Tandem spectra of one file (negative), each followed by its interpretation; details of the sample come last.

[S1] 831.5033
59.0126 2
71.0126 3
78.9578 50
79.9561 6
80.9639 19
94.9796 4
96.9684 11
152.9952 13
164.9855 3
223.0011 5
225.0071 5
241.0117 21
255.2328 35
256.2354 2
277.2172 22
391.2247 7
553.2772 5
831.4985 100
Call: phosphatidylinositol; PI 16:0_18:3; C43H77O13P; [M-H]-. Chain lengths come from the fragments; sn-positions and double-bond positions are open. CE 27.5.
Peak assignments: m/z 152.9952 C3H6O5P-; m/z 223.0011 C6H8O7P-; m/z 241.0117 C6H10O8P-; m/z 255.2328 C16H31O2-; m/z 277.2172 C18H29O2-; m/z 391.2247 C19H36O6P-; m/z 553.2772 C25H46O11P-; m/z 831.4985 C43H76O13P- precursor

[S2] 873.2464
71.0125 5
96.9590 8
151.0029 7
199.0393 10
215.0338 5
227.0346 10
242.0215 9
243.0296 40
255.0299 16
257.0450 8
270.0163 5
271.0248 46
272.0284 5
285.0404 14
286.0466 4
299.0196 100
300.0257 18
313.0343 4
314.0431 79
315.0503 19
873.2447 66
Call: Likely formula C41H46O21 ([M-H]-, ion C41H45O21-). CE 27.5.
Peak assignments: m/z 199.0393 C12H7O3-; m/z 227.0346 C13H7O4-; m/z 243.0296 C13H7O5-; m/z 257.0450 C14H9O5-; m/z 285.0404 C15H9O6-; m/z 314.0431 C16H10O7-•; m/z 315.0503 C16H11O7-; m/z 873.2447 C41H45O21- precursor

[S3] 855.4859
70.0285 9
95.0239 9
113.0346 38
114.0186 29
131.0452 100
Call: Unassigned. CE 27.5.

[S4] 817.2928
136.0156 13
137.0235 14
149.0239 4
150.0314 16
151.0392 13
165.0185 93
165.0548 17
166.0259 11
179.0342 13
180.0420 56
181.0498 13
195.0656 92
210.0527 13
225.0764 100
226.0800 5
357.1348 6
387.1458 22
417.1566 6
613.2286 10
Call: Likely formula C40H50O18 ([M-H]-, ion C40H49O18-). CE 27.5.
Peak assignments: m/z 149.0239 C8H5O3-; m/z 150.0314 C8H6O3-•; m/z 151.0392 C8H7O3-; m/z 165.0185 C8H5O4-; m/z 179.0342 C9H7O4-; m/z 180.0420 C9H8O4-•; m/z 181.0498 C9H9O4-; m/z 195.0656 C10H11O4-; m/z 210.0527 C10H10O5-•; m/z 225.0764 C11H13O5-; m/z 357.1348 C20H21O6-; m/z 387.1458 C21H23O7-; m/z 417.1566 C22H25O8-; m/z 613.2286 C32H37O12-

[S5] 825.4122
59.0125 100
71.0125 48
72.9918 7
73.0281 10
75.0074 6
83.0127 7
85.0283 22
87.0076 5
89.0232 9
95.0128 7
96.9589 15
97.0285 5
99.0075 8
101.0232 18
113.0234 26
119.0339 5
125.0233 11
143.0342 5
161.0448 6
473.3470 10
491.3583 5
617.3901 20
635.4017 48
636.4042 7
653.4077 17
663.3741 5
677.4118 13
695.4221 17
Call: Unknown. CE 27.5.

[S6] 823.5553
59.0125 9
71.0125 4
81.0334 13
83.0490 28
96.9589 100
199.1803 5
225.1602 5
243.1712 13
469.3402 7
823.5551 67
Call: No confident match or formula. CE 27.5.

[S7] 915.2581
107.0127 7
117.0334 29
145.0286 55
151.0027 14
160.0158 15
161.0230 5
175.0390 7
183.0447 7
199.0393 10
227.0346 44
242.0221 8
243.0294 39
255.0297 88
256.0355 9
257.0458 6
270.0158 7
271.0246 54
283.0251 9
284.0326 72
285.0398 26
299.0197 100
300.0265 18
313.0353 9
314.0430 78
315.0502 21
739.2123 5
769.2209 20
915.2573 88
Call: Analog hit: Typhaneoside | COc1cc(-c2oc3cc(O)cc(O)c3c(=O)c2OC2OC(COC3OC(C)C(O)C(O)C3O)C(O)C(O)C2OC2OC(C)C(O)C(O)C2O)ccc1O | [M-H]- | delta +146.0368 | +C9H6O2. Likely C43H48O22, observed as [M-H]-. The formula is firmer than the structure. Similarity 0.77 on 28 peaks. CE 27.5.
Peak assignments: m/z 145.0286 C9H5O2-; m/z 183.0447 C12H7O2-; m/z 199.0393 C12H7O3-; m/z 227.0346 C13H7O4-; m/z 243.0294 C13H7O5-; m/z 257.0458 C14H9O5-; m/z 285.0398 C15H9O6-; m/z 313.0353 C16H9O7-; m/z 314.0430 C16H10O7-•; m/z 315.0502 C16H11O7-; m/z 915.2573 C43H47O22- precursor

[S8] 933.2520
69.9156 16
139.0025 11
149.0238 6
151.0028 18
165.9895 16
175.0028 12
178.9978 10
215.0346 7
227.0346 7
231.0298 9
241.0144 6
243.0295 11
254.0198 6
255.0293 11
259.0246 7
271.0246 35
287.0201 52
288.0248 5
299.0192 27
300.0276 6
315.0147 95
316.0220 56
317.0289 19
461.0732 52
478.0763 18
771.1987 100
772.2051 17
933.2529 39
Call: Likely formula C39H50O26 ([M-H]-, ion C39H49O26-). CE 27.5.
Peak assignments: m/z 149.0238 C8H5O3-; m/z 215.0346 C12H7O4-; m/z 227.0346 C13H7O4-; m/z 231.0298 C12H7O5-; m/z 243.0295 C13H7O5-; m/z 259.0246 C13H7O6-; m/z 316.0220 C15H8O8-•; m/z 461.0732 C21H17O12-; m/z 478.0763 C21H18O13-•; m/z 771.1987 C33H39O21- loss of C6H10O5; m/z 772.2051 C33H40O21-•; m/z 933.2529 C39H49O26- precursor

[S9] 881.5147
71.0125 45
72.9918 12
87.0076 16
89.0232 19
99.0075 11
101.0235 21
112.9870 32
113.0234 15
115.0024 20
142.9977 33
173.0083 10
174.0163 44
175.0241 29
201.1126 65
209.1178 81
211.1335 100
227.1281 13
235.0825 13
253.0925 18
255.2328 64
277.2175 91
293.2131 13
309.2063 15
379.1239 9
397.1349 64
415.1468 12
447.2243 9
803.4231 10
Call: No confident match or formula. CE 27.5.

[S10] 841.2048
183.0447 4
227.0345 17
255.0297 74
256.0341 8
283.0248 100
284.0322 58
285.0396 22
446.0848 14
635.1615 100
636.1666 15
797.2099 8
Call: Likely formula C36H42O23 ([M-H]-, ion C36H41O23-). CE 27.5.
Peak assignments: m/z 183.0447 C12H7O2-; m/z 227.0345 C13H7O4-; m/z 284.0322 C15H8O6-•; m/z 285.0396 C15H9O6-; m/z 446.0848 C21H18O11-•; m/z 635.1615 C29H31O16-
Chance of each structure for C36H42O23 [M-H]-: 18% CC1OC(OC2C(Oc3c(-c4ccc(O)cc4)oc4cc(OC5OC(CO)C(O)C(O)C5O)cc(O)c4c3=O)OC(COC(=O)CC(=O)O)C(O)C2O)C(O)C(O)C1O (in silico); 14% CC1OC(Oc2c(-c3ccc(O)cc3)oc3cc(OC4OC(COC(=O)CC(=O)O)C(O)C(O)C4O)cc(O)c3c2=O)C(OC2OC(CO)C(O)C(O)C2O)C(O)C1O; 68% none of these

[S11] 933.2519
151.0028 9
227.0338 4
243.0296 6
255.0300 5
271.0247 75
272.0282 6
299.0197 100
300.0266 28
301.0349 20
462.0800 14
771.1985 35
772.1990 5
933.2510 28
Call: Likely formula C39H50O26 ([M-H]-, ion C39H49O26-). CE 27.5.
Peak assignments: m/z 243.0296 C13H7O5-; m/z 301.0349 C15H9O7-; m/z 462.0800 C21H18O12-•; m/z 771.1985 C33H39O21- loss of C6H10O5; m/z 933.2510 C39H49O26- precursor

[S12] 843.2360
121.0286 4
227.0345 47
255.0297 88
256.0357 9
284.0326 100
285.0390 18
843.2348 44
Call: Likely formula C40H44O20 ([M-H]-, ion C40H43O20-). CE 27.5.
Peak assignments: m/z 227.0345 C13H7O4-; m/z 284.0326 C15H8O6-•; m/z 843.2348 C40H43O20- precursor

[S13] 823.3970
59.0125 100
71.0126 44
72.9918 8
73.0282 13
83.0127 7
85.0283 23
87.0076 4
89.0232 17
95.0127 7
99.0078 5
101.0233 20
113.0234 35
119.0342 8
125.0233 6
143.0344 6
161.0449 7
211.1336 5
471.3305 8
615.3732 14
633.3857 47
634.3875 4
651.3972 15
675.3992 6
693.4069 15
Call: Unassigned. CE 27.5.

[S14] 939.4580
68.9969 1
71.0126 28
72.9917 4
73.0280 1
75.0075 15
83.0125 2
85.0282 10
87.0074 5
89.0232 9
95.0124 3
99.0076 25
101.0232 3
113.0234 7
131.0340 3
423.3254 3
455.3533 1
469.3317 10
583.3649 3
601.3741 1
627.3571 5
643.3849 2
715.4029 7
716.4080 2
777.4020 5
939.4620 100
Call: Unknown. CE 27.5.

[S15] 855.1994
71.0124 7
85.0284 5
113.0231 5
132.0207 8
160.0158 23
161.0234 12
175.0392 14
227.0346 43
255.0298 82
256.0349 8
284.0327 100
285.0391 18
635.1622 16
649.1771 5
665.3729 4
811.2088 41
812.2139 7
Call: Likely formula C40H40O21 ([M-H]-, ion C40H39O21-). CE 27.5.
Peak assignments: m/z 175.0392 C10H7O3-; m/z 227.0346 C13H7O4-; m/z 284.0327 C15H8O6-•; m/z 635.1622 C29H31O16-; m/z 649.1771 C30H33O16-; m/z 811.2088 C39H39O19- loss of CO2

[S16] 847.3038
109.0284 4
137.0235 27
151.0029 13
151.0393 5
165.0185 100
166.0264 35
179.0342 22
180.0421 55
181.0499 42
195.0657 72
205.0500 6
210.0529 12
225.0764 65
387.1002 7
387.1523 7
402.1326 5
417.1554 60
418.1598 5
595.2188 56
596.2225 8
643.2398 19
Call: Likely formula C41H52O19 ([M-H]-, ion C41H51O19-). CE 27.5.
Peak assignments: m/z 137.0235 C7H5O3-; m/z 151.0393 C8H7O3-; m/z 165.0185 C8H5O4-; m/z 166.0264 C8H6O4-•; m/z 179.0342 C9H7O4-; m/z 180.0421 C9H8O4-•; m/z 181.0499 C9H9O4-; m/z 195.0657 C10H11O4-; m/z 205.0500 C11H9O4-; m/z 210.0529 C10H10O5-•; m/z 225.0764 C11H13O5-; m/z 387.1523 C14H27O12-; m/z 417.1554 C22H25O8-; m/z 595.2188 C32H35O11-; m/z 643.2398 C33H39O13-

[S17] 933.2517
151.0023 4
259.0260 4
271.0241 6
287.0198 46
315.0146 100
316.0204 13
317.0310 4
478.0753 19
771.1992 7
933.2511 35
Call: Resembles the [M-H]- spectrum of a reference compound (CC1OC(OCC2OC(Oc3c(-c4ccc(O)cc4)oc4cc(OC5OC(CO)C(O)C(O)C5OC5OC(C)C(O)C(O)C5O)cc(O)c4c3=O)C(O)C(O)C2O)C(O)C(O)C1O, m/z 901.2619); the precursor differs by +O2. Formula C39H50O26, [M-H]-. The link is tentative. CE 27.5.
Peak assignments: m/z 317.0310 C15H9O8-; m/z 478.0753 C21H18O13-•; m/z 771.1992 C33H39O21- loss of C6H10O5; m/z 933.2511 C39H49O26- precursor

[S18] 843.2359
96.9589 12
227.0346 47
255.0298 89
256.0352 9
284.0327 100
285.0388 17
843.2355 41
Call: Likely formula C40H44O20 ([M-H]-, ion C40H43O20-). CE 27.5.
Peak assignments: m/z 227.0346 C13H7O4-; m/z 284.0327 C15H8O6-•; m/z 843.2355 C40H43O20- precursor

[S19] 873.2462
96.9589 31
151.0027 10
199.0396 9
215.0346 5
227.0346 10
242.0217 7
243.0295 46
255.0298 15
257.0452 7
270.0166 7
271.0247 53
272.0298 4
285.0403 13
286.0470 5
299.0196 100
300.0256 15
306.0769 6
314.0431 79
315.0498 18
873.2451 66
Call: Likely formula C41H46O21 ([M-H]-, ion C41H45O21-). CE 27.5.
Peak assignments: m/z 199.0396 C12H7O3-; m/z 215.0346 C12H7O4-; m/z 227.0346 C13H7O4-; m/z 243.0295 C13H7O5-; m/z 257.0452 C14H9O5-; m/z 285.0403 C15H9O6-; m/z 314.0431 C16H10O7-•; m/z 873.2451 C41H45O21- precursor

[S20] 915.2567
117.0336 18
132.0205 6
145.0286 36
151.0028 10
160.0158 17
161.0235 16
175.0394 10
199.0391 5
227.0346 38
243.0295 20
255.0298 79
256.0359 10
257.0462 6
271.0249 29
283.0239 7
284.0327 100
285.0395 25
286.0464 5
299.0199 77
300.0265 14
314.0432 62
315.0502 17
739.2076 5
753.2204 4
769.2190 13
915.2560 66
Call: Likely formula C43H48O22 ([M-H]-, ion C43H47O22-). CE 27.5.
Peak assignments: m/z 175.0394 C10H7O3-; m/z 227.0346 C13H7O4-; m/z 243.0295 C13H7O5-; m/z 257.0462 C14H9O5-; m/z 284.0327 C15H8O6-•; m/z 314.0432 C16H10O7-•; m/z 315.0502 C16H11O7-; m/z 739.2076 C33H39O19- loss of C10H8O3; m/z 753.2204 C41H37O14- loss of C2H10O8; m/z 769.2190 C34H41O20- loss of C9H6O2; m/z 915.2560 C43H47O22- precursor

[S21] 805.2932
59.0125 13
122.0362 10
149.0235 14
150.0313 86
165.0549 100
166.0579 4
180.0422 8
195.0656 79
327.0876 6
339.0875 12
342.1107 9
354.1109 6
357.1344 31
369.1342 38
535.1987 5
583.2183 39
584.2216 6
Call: Likely formula C37H46O16 ([M+CH3COO]-, ion C39H49O18-). CE 27.5.
Peak assignments: m/z 165.0549 C9H9O3-; m/z 195.0656 C10H11O4-; m/z 327.0876 C18H15O6-; m/z 339.0875 C19H15O6-; m/z 357.1344 C20H21O6-; m/z 369.1342 C21H21O6-; m/z 535.1987 C30H31O9-; m/z 583.2183 C31H35O11-

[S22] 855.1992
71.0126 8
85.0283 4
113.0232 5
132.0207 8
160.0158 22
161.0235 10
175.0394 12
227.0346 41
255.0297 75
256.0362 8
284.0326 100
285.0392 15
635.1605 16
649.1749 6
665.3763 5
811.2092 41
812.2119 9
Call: Likely formula C40H40O21 ([M-H]-, ion C40H39O21-). CE 27.5.
Peak assignments: m/z 175.0394 C10H7O3-; m/z 227.0346 C13H7O4-; m/z 284.0326 C15H8O6-•; m/z 635.1605 C29H31O16-; m/z 811.2092 C39H39O19- loss of CO2

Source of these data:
Species named by the depositors: Sesbania cannabina
MS platform: Q Exactive
Dataset: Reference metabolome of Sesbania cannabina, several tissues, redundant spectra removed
